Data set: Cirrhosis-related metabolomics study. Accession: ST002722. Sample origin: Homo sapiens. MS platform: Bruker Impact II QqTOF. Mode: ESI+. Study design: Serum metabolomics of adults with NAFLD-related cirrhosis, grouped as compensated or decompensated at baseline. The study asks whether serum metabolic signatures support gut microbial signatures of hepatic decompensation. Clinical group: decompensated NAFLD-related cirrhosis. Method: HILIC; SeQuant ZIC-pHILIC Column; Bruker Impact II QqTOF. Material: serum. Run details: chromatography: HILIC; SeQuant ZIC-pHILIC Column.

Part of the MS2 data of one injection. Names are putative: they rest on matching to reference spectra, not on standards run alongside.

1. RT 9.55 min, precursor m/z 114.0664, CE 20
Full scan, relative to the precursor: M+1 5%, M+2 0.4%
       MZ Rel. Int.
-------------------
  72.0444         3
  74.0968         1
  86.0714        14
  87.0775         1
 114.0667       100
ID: Composition C4H8N3O+; not identified further. Possibly formed in the source.
Peaks:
  72.0444 = C3H6NO+ loss of CH2N2
  86.0714 = C3H8N3+ loss of CO
  114.0667 = precursor

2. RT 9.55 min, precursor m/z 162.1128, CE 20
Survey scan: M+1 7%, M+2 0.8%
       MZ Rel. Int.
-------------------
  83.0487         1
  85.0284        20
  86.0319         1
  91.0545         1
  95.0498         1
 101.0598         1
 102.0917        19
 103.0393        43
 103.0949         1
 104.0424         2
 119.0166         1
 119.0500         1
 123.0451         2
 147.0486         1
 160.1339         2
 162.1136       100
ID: Composition C7H16NO3+; not identified further.
Peaks:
  85.0284 = C4H5O2+ loss of C3H11NO
  102.0917 = C5H12NO+ loss of C2H4O2
  103.0393 = C4H7O3+ loss of C3H9N
  162.1136 = precursor

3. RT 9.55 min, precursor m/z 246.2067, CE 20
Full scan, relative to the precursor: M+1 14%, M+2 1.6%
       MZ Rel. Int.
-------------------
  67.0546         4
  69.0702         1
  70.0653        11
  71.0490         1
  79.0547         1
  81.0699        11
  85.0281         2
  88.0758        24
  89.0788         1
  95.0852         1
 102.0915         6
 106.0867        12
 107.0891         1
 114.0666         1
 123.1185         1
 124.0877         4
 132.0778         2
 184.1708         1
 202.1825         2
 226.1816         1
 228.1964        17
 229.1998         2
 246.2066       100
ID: C13H28NO3+; most likely C13H27NO3 as [M+H]+. No structure assigned.
Peaks:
  67.0546 = C5H7+
  69.0702 = C5H9+
  70.0653 = C4H8N+
  81.0699 = C6H9+
  85.0281 = C4H5O2+
  88.0758 = C4H10NO+
  95.0852 = C7H11+
  102.0915 = C5H12NO+
  106.0867 = C4H12NO2+
  184.1708 = C11H22NO+ loss of C2H6O2
  202.1825 = C11H24NO2+ loss of C2H4O
  228.1964 = C13H26NO2+ loss of H2O
  246.2066 = precursor

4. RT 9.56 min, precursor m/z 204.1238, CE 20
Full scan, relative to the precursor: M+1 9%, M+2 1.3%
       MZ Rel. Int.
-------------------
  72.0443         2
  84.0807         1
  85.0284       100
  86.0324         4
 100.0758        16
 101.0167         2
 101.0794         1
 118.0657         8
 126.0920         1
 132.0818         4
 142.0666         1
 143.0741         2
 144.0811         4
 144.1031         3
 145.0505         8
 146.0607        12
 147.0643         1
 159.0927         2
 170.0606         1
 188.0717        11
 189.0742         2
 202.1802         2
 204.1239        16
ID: Composition C9H18NO4+; not identified further.
Peaks:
  85.0284 = C4H5O2+
  100.0758 = C5H10NO+
  118.0657 = C8H8N+ loss of CH10O4
  145.0505 = C6H9O4+ loss of C3H9N
  204.1239 = precursor

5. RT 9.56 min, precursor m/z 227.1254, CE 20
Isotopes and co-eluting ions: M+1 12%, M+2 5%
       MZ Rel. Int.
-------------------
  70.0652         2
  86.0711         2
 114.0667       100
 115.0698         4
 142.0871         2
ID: Composition C8H15N6O2+; not identified further.
Peaks:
  114.0667 = C4H8N3O+

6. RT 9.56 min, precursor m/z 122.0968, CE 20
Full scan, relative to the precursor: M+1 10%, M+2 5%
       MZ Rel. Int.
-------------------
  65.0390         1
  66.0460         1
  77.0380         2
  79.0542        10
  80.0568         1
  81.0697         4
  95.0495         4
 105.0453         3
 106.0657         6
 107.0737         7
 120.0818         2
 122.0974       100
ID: Composition C8H12N+; not identified further.
Peaks:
  65.0390 = C5H5+ loss of C3H7N
  77.0380 = C6H5+ loss of C2H7N
  79.0542 = C6H7+ loss of C2H5N
  81.0697 = C6H9+ loss of C2H3N
  106.0657 = C7H8N+ loss of CH4
  122.0974 = precursor

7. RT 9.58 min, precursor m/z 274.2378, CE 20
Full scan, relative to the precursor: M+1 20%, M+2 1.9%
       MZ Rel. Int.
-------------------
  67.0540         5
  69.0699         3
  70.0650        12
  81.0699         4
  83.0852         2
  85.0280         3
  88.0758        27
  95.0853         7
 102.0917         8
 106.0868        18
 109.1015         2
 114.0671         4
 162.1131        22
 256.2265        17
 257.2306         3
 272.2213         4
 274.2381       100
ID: Composition C15H32NO3+; not identified further.
Peaks:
  67.0540 = C5H7+
  69.0699 = C5H9+
  70.0650 = C4H8N+
  81.0699 = C6H9+
  83.0852 = C6H11+
  85.0280 = C4H5O2+
  88.0758 = C4H10NO+
  95.0853 = C7H11+
  102.0917 = C5H12NO+
  106.0868 = C4H12NO2+
  109.1015 = C8H13+
  162.1131 = C7H16NO3+
  256.2265 = C15H30NO2+ loss of H2O
  274.2381 = precursor

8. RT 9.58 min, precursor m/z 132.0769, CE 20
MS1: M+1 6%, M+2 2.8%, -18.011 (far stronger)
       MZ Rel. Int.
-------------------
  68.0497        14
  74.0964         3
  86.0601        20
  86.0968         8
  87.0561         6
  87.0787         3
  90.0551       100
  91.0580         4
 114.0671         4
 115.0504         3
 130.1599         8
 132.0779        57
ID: [M+H]+ of Creatine (C4H9N3O2); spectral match. CN(CC(=O)O)C(=N)N.
Peaks:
  87.0561 = C3H7N2O+ loss of CH3NO
  90.0551 = C3H8NO2+ loss of CH2N2
  114.0671 = C4H8N3O+ loss of H2O
  115.0504 = C4H7N2O2+ loss of NH3
  132.0779 = precursor

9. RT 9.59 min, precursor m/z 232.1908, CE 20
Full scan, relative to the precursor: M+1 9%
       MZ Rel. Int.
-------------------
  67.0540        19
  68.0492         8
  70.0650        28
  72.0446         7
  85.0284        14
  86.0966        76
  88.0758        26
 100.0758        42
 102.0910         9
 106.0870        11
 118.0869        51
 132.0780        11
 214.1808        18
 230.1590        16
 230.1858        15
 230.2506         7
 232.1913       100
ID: Ion formula probably C12H26NO3+.
Peaks:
  67.0540 = C5H7+
  68.0492 = C4H6N+
  70.0650 = C4H8N+
  72.0446 = C3H6NO+
  85.0284 = C4H5O2+
  86.0966 = C5H12N+
  88.0758 = C4H10NO+
  100.0758 = C5H10NO+
  102.0910 = C5H12NO+
  106.0870 = C4H12NO2+
  118.0869 = C5H12NO2+
  214.1808 = C12H24NO2+ loss of H2O

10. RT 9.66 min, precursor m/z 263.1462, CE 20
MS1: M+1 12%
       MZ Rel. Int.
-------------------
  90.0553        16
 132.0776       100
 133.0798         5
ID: Composition C8H19N6O4+; not identified further.
Peaks:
  90.0553 = C3H8NO2+
  132.0776 = C4H10N3O2+

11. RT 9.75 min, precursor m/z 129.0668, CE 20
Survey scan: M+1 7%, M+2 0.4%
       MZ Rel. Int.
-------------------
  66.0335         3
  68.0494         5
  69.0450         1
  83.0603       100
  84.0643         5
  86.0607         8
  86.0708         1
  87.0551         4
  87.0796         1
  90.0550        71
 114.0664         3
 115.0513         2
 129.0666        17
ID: C5H9N2O2+; most likely C5H8N2O2 as [M+H]+. No structure assigned. Likely class: Carboxylic acids and derivatives.
Peaks:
  68.0494 = C4H6N+ loss of CH3NO2
  83.0603 = C4H7N2+ loss of CH2O2
  86.0607 = C4H8NO+ loss of HNCO
  87.0551 = C3H7N2O+ loss of C2H2O
  90.0550 = C3H8NO2+ loss of C2HN
  129.0666 = precursor
Chance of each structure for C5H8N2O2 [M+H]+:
  2-Amino-4-cyanobutanoic acid, N#CCCC(N)C(=O)O (0.07)
  3-methyl-4,5-dihydro-1H-pyrazole-5-carboxylic acid, CC1=NNC(C(=O)O)C1 (0.04)
  1,4,5,6-tetrahydropyridazine-6-carboxylic acid, O=C(O)C1CCC=NN1 (0.04)
  none of these (0.85)

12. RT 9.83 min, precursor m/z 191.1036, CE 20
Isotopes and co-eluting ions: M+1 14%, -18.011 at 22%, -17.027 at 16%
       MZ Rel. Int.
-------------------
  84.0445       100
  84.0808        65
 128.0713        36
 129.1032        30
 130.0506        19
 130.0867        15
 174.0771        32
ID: C7H15N2O4+; most likely C7H14N2O4 as [M+H]+. No structure assigned.
Peaks:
  84.0445 = C4H6NO+
  84.0808 = C5H10N+
  128.0713 = C6H10NO2+ loss of CH5NO2
  129.1032 = C6H13N2O+ loss of CH2O3
  130.0506 = C5H8NO3+ loss of C2H7NO
  130.0867 = C6H12NO2+ loss of CH3NO2
  174.0771 = C7H12NO4+ loss of NH3
Chance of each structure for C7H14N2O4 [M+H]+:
  n5-(2-hydroxyethyl)-l-glutamine, NC(CCC(=O)NCCO)C(=O)O (0.41)
  none of these (0.59)

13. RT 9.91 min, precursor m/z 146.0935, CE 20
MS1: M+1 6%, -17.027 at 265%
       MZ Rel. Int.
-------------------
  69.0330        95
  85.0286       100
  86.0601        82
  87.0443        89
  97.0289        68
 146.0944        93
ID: C5H12N3O2+; most likely C5H11N3O2 as [M+H]+. No structure assigned.
Peaks:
  69.0330 = C4H5O+ loss of CH7N3O
  85.0286 = C4H5O2+ loss of CH7N3
  86.0601 = C4H8NO+ loss of CH4N2O
  87.0443 = C4H7O2+ loss of CH5N3
  146.0944 = precursor
Chance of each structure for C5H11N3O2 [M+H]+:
  4-guanidinobutanoic acid, NC(N)=NCCCC(=O)O (0.48)
  4-(hydrazinylmethylideneamino)butanoic acid, NN=CNCCCC(=O)O (0.06)
  none of these (0.46)

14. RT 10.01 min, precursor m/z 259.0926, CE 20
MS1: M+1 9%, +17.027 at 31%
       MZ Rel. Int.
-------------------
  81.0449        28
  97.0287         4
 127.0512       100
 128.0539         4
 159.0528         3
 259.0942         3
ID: C10H15N2O6+; most likely C10H14N2O6 as [M+H]+. No structure assigned.
Peaks:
  81.0449 = C4H5N2+
  127.0512 = C5H7N2O2+
  259.0942 = precursor
Chance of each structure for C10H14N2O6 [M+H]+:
  Imidazoleacetic acid riboside, O=C(O)Cc1cn(C2OC(CO)C(O)C2O)cn1 (0.35)
  O=C(O)Cc1cncn1C1OC(CO)C(O)C1O (0.05)
  none of these (0.60)

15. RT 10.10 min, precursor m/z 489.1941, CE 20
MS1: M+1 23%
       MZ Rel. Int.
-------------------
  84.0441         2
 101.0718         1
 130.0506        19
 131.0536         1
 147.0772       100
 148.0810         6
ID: No annotation.

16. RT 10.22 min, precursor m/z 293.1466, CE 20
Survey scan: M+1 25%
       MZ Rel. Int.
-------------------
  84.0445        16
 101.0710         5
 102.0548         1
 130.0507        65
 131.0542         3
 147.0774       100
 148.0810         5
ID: Composition C10H21N4O6+; not identified further.
Peaks:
  84.0445 = C4H6NO+
  101.0710 = C4H9N2O+
  130.0507 = C5H8NO3+
  147.0774 = C5H11N2O3+

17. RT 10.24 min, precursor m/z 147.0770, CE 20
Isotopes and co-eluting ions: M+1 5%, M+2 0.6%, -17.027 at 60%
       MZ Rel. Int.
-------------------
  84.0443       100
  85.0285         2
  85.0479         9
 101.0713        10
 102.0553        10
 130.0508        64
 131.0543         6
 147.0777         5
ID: [M+H]+ of C5H10N2O3: Glutamine, NC(=O)CCC(N)C(=O)O. Likely class: Carboxylic acids and derivatives.
Peaks:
  84.0443 = C4H6NO+ loss of CH5NO2
  101.0713 = C4H9N2O+ loss of CH2O2
  102.0553 = C4H8NO2+ loss of CH3NO
  130.0508 = C5H8NO3+ loss of NH3
  147.0777 = precursor
Chance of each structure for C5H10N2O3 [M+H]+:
  Glutamine, NC(=O)CCC(N)C(=O)O (0.91)
  none of these (0.09)

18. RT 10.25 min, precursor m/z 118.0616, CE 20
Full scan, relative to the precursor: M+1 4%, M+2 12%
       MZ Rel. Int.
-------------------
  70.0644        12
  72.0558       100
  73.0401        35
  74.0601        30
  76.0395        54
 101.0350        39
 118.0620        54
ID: C3H8N3O2+; most likely C3H7N3O2 as [M+H]+. No structure assigned.
Peaks:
  73.0401 = C2H5N2O+ loss of CH3NO
  76.0395 = C2H6NO2+ loss of CH2N2
  101.0350 = C3H5N2O2+ loss of NH3
  118.0620 = precursor

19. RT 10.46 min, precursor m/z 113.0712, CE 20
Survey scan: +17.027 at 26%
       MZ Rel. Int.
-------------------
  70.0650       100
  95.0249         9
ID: Composition C5H9N2O+; not identified further. Possibly formed in the source.
Peaks:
  70.0650 = C4H8N+ loss of HNCO

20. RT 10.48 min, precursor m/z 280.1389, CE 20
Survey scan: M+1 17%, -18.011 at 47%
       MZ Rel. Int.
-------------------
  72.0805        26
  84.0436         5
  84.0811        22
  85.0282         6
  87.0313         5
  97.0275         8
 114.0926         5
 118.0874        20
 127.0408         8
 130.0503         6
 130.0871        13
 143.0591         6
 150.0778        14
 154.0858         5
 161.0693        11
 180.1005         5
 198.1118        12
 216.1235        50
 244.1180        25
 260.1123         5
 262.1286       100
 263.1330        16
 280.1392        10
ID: C11H22NO7+; most likely C11H21NO7 as [M+H]+. No structure assigned. Likely class: Carboxylic acids and derivatives.
Peaks:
  72.0805 = C4H10N+
  84.0436 = C4H6NO+
  84.0811 = C5H10N+
  85.0282 = C4H5O2+
  97.0275 = C5H5O2+
  114.0926 = C6H12NO+
  118.0874 = C5H12NO2+
  127.0408 = C6H7O3+
  130.0503 = C5H8NO3+
  130.0871 = C6H12NO2+
  150.0778 = C5H12NO4+
  154.0858 = C8H12NO2+
  198.1118 = C10H16NO3+ loss of CH6O4
  216.1235 = C10H18NO4+ loss of CH2O2 + H2O
  244.1180 = C11H18NO5+ loss of 2 H2O
  262.1286 = C11H20NO6+ loss of H2O
  280.1392 = precursor
Chance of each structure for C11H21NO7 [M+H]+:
  CC(C)C(NCC(=O)C(O)C(O)C(O)CO)C(=O)O (0.22)
  N-(1-Deoxy-1-fructosyl)valine, CC(C)C(NCC1(O)OC(CO)C(O)C1O)C(=O)O (0.20)
  N-(1-deoxy-fructopyranos-1-yl)-valine betaine, CC(C)C(NCC1(O)OCC(O)C(O)C1O)C(=O)O (0.19)
  CC(C)C(NC(C=O)C(O)C(O)C(O)CO)C(=O)O (0.08)
  none of these (0.31)
